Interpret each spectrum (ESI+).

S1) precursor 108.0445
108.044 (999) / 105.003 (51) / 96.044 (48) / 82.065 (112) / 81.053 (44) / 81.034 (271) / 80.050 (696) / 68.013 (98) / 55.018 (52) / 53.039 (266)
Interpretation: The ion is C6H6NO+. Confidence 0.99. Retention time: 211 s.
Ranked candidates: 3-amino-4-hydroxycyclohexa-2,5-dien-1-one, NC1=CC(=O)C=CC1O as [M+H-H2O]+ 0.18; Pyridine-3-carbaldehyde, O=Cc1cccnc1 as [M+H]+ 0.05; not listed 0.77
Annotated peaks: 53.039 C4H5+ loss of C2HNO; 55.018 C3H3O+ loss of C3H3N; 68.013 C3H2NO+ loss of C3H4; 80.050 C5H6N+ loss of CO; 81.034 C5H5O+ loss of HCN; 108.044 C6H6NO+ precursor

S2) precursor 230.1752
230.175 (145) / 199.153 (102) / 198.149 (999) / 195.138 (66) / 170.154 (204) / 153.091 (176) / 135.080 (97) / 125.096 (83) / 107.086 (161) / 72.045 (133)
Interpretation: Ion C12H24NO3+, likely [M+H]+ of C12H23NO3; structure open. Confidence 0.91. Retention time: 212 s.
Annotated peaks: 72.045 C3H6NO+; 107.086 C8H11+; 125.096 C8H13O+; 135.080 C9H11O+ loss of C3H13NO2; 153.091 C9H13O2+ loss of C3H11NO; 170.154 C10H20NO+ loss of C2H4O2; 195.138 C12H19O2+ loss of H2O + NH3; 198.149 C11H20NO2+ loss of CH4O; 230.175 C12H24NO3+ precursor

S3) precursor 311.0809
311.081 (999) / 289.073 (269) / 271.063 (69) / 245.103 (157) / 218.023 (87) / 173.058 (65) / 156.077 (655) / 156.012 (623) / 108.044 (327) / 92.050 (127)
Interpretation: [M+H]+ of C12H14N4O4S. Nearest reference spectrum Sulfadimethoxine, COc1cc(NS(=O)(=O)c2ccc(N)cc2)nc(OC)n1; the fit is partial, so an isomer is as likely. Ambiguous: Sulfadoxine (COc1ncnc(NS(=O)(=O)c2ccc(N)cc2)c1OC) fits too. Belongs to Benzenoids > Benzene and substituted derivatives. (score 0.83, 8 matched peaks). Retention time: 212 s.
Annotated peaks: 92.050 C6H6N+; 108.044 C6H6NO+; 156.012 C6H6NO2S+; 156.077 C6H10N3O2+; 218.023 C6H8N3O4S+ loss of C6H7N; 245.103 C12H13N4O2+ loss of H2O2S; 311.081 C12H15N4O4S+ precursor

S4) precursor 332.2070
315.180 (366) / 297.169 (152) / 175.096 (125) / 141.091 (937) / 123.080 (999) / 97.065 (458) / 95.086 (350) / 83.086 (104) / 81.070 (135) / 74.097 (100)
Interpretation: The ion is C16H30NO6+. Confidence 1.00. Retention time: 214 s.
Annotated peaks: 81.070 C6H9+; 83.086 C6H11+; 95.086 C7H11+; 97.065 C6H9O+; 123.080 C8H11O+; 141.091 C8H13O2+; 175.096 C8H15O4+; 297.169 C16H25O5+ loss of H2O + NH3; 315.180 C16H27O6+ loss of NH3

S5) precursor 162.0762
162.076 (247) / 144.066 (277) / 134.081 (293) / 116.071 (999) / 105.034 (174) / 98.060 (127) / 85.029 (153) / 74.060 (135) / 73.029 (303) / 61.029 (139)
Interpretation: The ion is C6H12NO4+. Confidence 1.00. Retention time: 215 s.
Annotated peaks: 61.029 C2H5O2+; 73.029 C3H5O2+ loss of C3H7NO2; 74.060 C3H8NO+ loss of C3H4O3; 85.029 C4H5O2+ loss of C2H7NO2; 98.060 C5H8NO+ loss of CH2O2 + H2O; 116.071 C5H10NO2+ loss of CH2O2; 134.081 C5H12NO3+ loss of CO; 144.066 C6H10NO3+ loss of H2O; 162.076 C6H12NO4+ precursor

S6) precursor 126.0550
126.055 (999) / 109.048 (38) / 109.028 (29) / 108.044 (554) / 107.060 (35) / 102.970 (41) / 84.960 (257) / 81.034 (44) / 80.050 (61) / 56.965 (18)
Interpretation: Ion C6H8NO2+, likely [M+H]+ of C6H7NO2; structure open. Likely class: Phenols. Confidence 0.96. Retention time: 217 s.
Ranked candidates for C6H7NO2 [M+H]+: 4-aminobenzene-1,3-diol, Nc1ccc(O)cc1O 0.11; 4-Aminocatechol, Nc1ccc(O)c(O)c1 0.11; 3-aminobenzene-1,2-diol, Nc1cccc(O)c1O 0.07; 2-aminobenzene-1,3-diol, Nc1c(O)cccc1O 0.05; aminohydroquinone, Nc1cc(O)ccc1O 0.04; not listed 0.62
Annotated peaks: 80.050 C5H6N+ loss of CH2O2; 81.034 C5H5O+ loss of CH3NO; 108.044 C6H6NO+ loss of H2O; 109.028 C6H5O2+ loss of NH3; 126.055 C6H8NO2+ precursor

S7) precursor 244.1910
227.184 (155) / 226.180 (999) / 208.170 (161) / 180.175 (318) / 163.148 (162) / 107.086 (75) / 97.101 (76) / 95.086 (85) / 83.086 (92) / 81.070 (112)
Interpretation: Ion C13H26NO3+, likely [M+H]+ of C13H25NO3; structure open. Likely class: Fatty Acyls. Confidence 0.98. Retention time: 217 s.
Ranked candidates for C13H25NO3 [M+H]+: 13-amino-13-oxotridecanoic acid, NC(=O)CCCCCCCCCCCC(=O)O (in silico) 0.21; not listed 0.79
Annotated peaks: 81.070 C6H9+; 83.086 C6H11+; 95.086 C7H11+; 97.101 C7H13+; 107.086 C8H11+; 163.148 C12H19+ loss of CH7NO3; 180.175 C12H22N+ loss of CH2O2 + H2O; 208.170 C13H22NO+ loss of 2 H2O; 226.180 C13H24NO2+ loss of H2O

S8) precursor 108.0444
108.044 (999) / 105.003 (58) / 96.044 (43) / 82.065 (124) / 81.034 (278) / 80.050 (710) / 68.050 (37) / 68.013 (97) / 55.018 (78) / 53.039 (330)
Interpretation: The ion is C6H6NO+. Confidence 0.99. Retention time: 223 s.
Ranked candidates: 3-amino-4-hydroxycyclohexa-2,5-dien-1-one, NC1=CC(=O)C=CC1O as [M+H-H2O]+ 0.18; Pyridine-3-carbaldehyde, O=Cc1cccnc1 as [M+H]+ 0.05; not listed 0.77
Annotated peaks: 53.039 C4H5+ loss of C2HNO; 55.018 C3H3O+ loss of C3H3N; 68.013 C3H2NO+ loss of C3H4; 80.050 C5H6N+ loss of CO; 81.034 C5H5O+ loss of HCN; 108.044 C6H6NO+ precursor

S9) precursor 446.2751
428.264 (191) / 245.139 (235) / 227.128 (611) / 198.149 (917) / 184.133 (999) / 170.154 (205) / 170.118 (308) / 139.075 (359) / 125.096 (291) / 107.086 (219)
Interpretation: The ion is C22H40NO8+. Confidence 0.99. Retention time: 225 s.
Annotated peaks: 107.086 C8H11+; 125.096 C8H13O+; 139.075 C8H11O2+; 170.118 C9H16NO2+; 170.154 C10H20NO+; 184.133 C10H18NO2+; 198.149 C11H20NO2+; 227.128 C12H19O4+; 245.139 C12H21O5+; 428.264 C22H38NO7+ loss of H2O

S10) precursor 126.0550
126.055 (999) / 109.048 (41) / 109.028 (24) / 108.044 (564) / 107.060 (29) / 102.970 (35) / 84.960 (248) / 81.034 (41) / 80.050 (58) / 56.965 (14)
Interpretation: Ion C6H8NO2+, likely [M+H]+ of C6H7NO2; structure open. Likely class: Phenols. Confidence 0.96. Retention time: 227 s.
Ranked candidates for C6H7NO2 [M+H]+: 4-aminobenzene-1,3-diol, Nc1ccc(O)cc1O 0.11; 4-Aminocatechol, Nc1ccc(O)c(O)c1 0.11; 3-aminobenzene-1,2-diol, Nc1cccc(O)c1O 0.07; 2-aminobenzene-1,3-diol, Nc1c(O)cccc1O 0.05; aminohydroquinone, Nc1cc(O)ccc1O 0.04; not listed 0.62
Annotated peaks: 80.050 C5H6N+ loss of CH2O2; 81.034 C5H5O+ loss of CH3NO; 108.044 C6H6NO+ loss of H2O; 109.028 C6H5O2+ loss of NH3; 126.055 C6H8NO2+ precursor

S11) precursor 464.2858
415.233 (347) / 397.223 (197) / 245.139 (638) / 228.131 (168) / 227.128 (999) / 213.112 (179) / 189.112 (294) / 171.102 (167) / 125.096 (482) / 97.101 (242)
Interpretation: Ion C22H42NO9+, likely [M+NH4]+ of C22H38O9; structure open. Confidence 0.99. Retention time: 230 s.
Annotated peaks: 97.101 C7H13+; 125.096 C8H13O+; 171.102 C9H15O3+; 189.112 C9H17O4+; 213.112 C11H17O4+; 227.128 C12H19O4+; 245.139 C12H21O5+; 397.223 C21H33O7+ loss of CH9NO2; 415.233 C21H35O8+ loss of CH7NO

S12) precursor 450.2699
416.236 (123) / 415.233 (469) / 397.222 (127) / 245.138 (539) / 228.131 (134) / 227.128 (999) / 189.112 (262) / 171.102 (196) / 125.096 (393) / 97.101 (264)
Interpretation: Best ion formula, uncertain: C21H40NO9+. Retention time: 232 s.
Annotated peaks: 97.101 C7H13+; 125.096 C8H13O+; 171.102 C9H15O3+; 189.112 C9H17O4+; 227.128 C12H19O4+; 245.138 C12H21O5+; 397.222 C21H33O7+ loss of 2 H2O + NH3; 415.233 C21H35O8+ loss of H2O + NH3

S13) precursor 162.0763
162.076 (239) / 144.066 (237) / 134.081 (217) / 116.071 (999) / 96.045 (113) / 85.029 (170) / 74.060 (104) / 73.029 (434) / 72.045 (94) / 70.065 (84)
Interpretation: The ion is C6H12NO4+. Confidence 1.00. Retention time: 234 s.
Annotated peaks: 70.065 C4H8N+ loss of C2H4O4; 72.045 C3H6NO+ loss of C3H6O3; 73.029 C3H5O2+ loss of C3H7NO2; 74.060 C3H8NO+ loss of C3H4O3; 85.029 C4H5O2+ loss of C2H7NO2; 96.045 C5H6NO+ loss of CH6O3; 116.071 C5H10NO2+ loss of CH2O2; 134.081 C5H12NO3+ loss of CO; 144.066 C6H10NO3+ loss of H2O; 162.076 C6H12NO4+ precursor

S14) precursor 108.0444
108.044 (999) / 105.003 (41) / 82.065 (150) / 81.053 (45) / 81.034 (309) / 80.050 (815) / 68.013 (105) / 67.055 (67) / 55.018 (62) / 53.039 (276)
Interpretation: The ion is C6H6NO+. Confidence 0.99. Retention time: 236 s.
Ranked candidates: 3-amino-4-hydroxycyclohexa-2,5-dien-1-one, NC1=CC(=O)C=CC1O as [M+H-H2O]+ 0.18; Pyridine-3-carbaldehyde, O=Cc1cccnc1 as [M+H]+ 0.05; not listed 0.77
Annotated peaks: 53.039 C4H5+ loss of C2HNO; 55.018 C3H3O+ loss of C3H3N; 68.013 C3H2NO+ loss of C3H4; 80.050 C5H6N+ loss of CO; 81.034 C5H5O+ loss of HCN; 108.044 C6H6NO+ precursor

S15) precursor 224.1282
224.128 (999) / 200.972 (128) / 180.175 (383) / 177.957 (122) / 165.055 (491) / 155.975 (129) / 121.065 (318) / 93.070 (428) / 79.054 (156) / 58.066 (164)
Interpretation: The ion is C12H18NO3+. Confidence 0.93. Retention time: 237 s.
Annotated peaks: 58.066 C3H8N+; 79.054 C6H7+; 93.070 C7H9+; 121.065 C8H9O+; 165.055 C9H9O3+ loss of C3H9N; 224.128 C12H18NO3+ precursor

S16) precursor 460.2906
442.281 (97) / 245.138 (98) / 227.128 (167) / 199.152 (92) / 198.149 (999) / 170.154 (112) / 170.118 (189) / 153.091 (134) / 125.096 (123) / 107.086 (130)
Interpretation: The ion is C23H42NO8+. Confidence 0.99. Retention time: 237 s.
Annotated peaks: 107.086 C8H11+; 125.096 C8H13O+; 153.091 C9H13O2+; 170.118 C9H16NO2+; 170.154 C10H20NO+; 198.149 C11H20NO2+; 227.128 C12H19O4+; 245.138 C12H21O5+; 442.281 C23H40NO7+ loss of H2O

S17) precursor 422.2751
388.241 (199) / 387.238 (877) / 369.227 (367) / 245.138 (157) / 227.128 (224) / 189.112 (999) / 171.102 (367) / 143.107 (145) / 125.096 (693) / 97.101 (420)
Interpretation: Ion C20H40NO8+, likely [M+NH4]+ of C20H36O8; structure open. Confidence 0.97. Retention time: 238 s.
Annotated peaks: 97.101 C7H13+; 125.096 C8H13O+; 143.107 C8H15O2+; 171.102 C9H15O3+; 189.112 C9H17O4+; 227.128 C12H19O4+; 245.138 C12H21O5+; 369.227 C20H33O6+ loss of 2 H2O + NH3; 387.238 C20H35O7+ loss of H2O + NH3

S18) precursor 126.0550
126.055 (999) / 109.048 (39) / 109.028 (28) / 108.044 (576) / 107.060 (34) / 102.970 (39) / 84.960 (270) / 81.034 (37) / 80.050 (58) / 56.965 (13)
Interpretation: Ion C6H8NO2+, likely [M+H]+ of C6H7NO2; structure open. Likely class: Phenols. Confidence 0.96. Retention time: 238 s.
Ranked candidates for C6H7NO2 [M+H]+: 4-aminobenzene-1,3-diol, Nc1ccc(O)cc1O 0.11; 4-Aminocatechol, Nc1ccc(O)c(O)c1 0.11; 3-aminobenzene-1,2-diol, Nc1cccc(O)c1O 0.07; 2-aminobenzene-1,3-diol, Nc1c(O)cccc1O 0.05; aminohydroquinone, Nc1cc(O)ccc1O 0.04; not listed 0.62
Annotated peaks: 80.050 C5H6N+ loss of CH2O2; 81.034 C5H5O+ loss of CH3NO; 108.044 C6H6NO+ loss of H2O; 109.028 C6H5O2+ loss of NH3; 126.055 C6H8NO2+ precursor

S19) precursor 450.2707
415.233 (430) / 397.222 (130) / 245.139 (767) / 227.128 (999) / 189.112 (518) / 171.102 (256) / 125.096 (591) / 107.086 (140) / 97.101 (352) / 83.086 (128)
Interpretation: Best ion formula, uncertain: C21H40NO9+. Retention time: 243 s.
Annotated peaks: 83.086 C6H11+; 97.101 C7H13+; 107.086 C8H11+; 125.096 C8H13O+; 171.102 C9H15O3+; 189.112 C9H17O4+; 227.128 C12H19O4+; 245.139 C12H21O5+; 397.222 C21H33O7+ loss of 2 H2O + NH3; 415.233 C21H35O8+ loss of H2O + NH3

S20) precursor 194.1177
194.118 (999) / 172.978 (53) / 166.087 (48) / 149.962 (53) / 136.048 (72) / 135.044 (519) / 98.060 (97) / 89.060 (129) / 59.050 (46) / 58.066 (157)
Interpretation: The ion is C11H16NO2+. Confidence 0.99. Retention time: 244 s.
Ranked candidates: (3-carboxyphenyl)methyl-trimethylazanium, C[N+](C)(C)Cc1cccc(C(=O)O)c1 as [M]+ 0.21; (4-carboxyphenyl)methyl-trimethylazanium, C[N+](C)(C)Cc1ccc(C(=O)O)cc1 as [M]+ 0.15; 1,3-Benzodioxolylbutanamine, CCC(N)Cc1ccc2c(c1)OCO2 as [M+H]+ 0.08; C[N+](C)(C)Cc1ccc2c(c1)OCO2 as [M]+ (in silico) 0.03; not listed 0.53
Annotated peaks: 58.066 C3H8N+; 59.050 C3H7O+; 98.060 C5H8NO+ loss of C6H8O; 135.044 C8H7O2+ loss of C3H9N; 166.087 C9H12NO2+ loss of C2H4; 194.118 C11H16NO2+ precursor

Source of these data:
Sample origin: Homo sapiens
Mass spectrometer: Q Exactive
Material: human milk
